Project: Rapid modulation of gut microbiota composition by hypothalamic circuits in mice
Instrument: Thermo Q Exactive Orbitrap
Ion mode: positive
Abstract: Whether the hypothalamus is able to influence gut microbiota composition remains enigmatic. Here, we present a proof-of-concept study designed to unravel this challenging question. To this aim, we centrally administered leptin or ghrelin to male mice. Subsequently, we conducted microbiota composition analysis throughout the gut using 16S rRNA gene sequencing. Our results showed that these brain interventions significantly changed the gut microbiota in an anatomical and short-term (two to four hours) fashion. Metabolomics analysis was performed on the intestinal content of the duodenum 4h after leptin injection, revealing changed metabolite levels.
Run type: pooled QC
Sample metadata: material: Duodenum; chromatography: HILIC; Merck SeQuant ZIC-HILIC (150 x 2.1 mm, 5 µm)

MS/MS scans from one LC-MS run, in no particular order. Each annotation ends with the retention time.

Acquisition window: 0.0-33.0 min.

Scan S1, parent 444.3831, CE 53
444.3836/100 "precursor"
426.3733/14 "C29H48NO+ (H2O lost)"
260.2015/12 "C17H26NO+"
91.0545/8 "C7H7+"
55.0547/8 "C4H7+"
79.0544/7 "C6H7+"
67.0545/7 "C5H7+"
84.0809/5 "C5H10N+"
105.0696/5 "C8H9+"
222.2226/5 "C15H28N+"
81.0698/4 "C6H9+"
358.0304/4
141.0703/4 "C11H9+"
-> Composition C29H50NO2+; not identified further. Retention 4.3 min.

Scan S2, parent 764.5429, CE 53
575.5031/100 "C37H67O4+"
67.0544/53 "C5H7+"
81.0701/32 "C6H9+"
95.0855/23 "C7H11+"
55.0546/19 "C4H7+"
57.0702/18 "C4H9+"
79.0542/13 "C6H7+"
93.0698/10 "C7H9+"
71.0857/9 "C5H11+"
92.0027/8
69.0699/8 "C5H9+"
63.9444/8
391.1545/7
537.3043/6
91.0542/6 "C7H7+"
628.1962/6
109.1012/6 "C8H13+"
81.0740/5
115.0951/5
341.0494/5
83.0856/5 "C6H11+"
98.9839/5 "H4O4P+"
65.0486/5
75.1021/4
-> [M+NH4]+ of PG 34:2, C40H75O10P (rule-based lipid annotation). Retention 4.4 min.

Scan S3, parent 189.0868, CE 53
84.0445/100 "C4H6NO+"
130.0500/89 "C5H8NO3+ (C2H5NO lost)"
148.0427/22
58.9953/14
56.0498/11 "C3H6N+"
85.0106/6
172.0615/6 "C7H10NO4+ (NH3 lost)"
102.0375/6
147.0771/4 "C5H11N2O3+ (C2H2O lost)"
131.0163/3
-> Putatively Aceglutamide (C7H12N2O4, [M+H]+): CC(O)=NC(CCC(=N)O)C(=O)O. (Organic acids and derivatives / Carboxylic acids and derivatives). Retention 4.7 min.

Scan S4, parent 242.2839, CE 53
242.2843/100 "precursor"
57.0702/10 "C4H9+"
71.0858/3 "C5H11+"
186.0908/2
88.0219/2
225.9351/2
128.0618/2
53.0027/1
-> Composition C16H36N+; not identified further. Class: Organonitrogen compounds. Retention 3.6 min.

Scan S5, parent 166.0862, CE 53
120.0810/100 "C8H10N+ (CH2O2 lost)"
103.0543/42 "C8H7+ (CH5NO2 lost)"
92.0022/21
78.9315/16
-> C9H12NO2+; most likely C9H11NO2 as [M+H]+. No structure assigned. Retention 4.1 min.
Ranked candidates for C9H11NO2 [M+H]+: Phenylalanine, NC(Cc1ccccc1)C(=O)O: 0.34 | none of these: 0.66
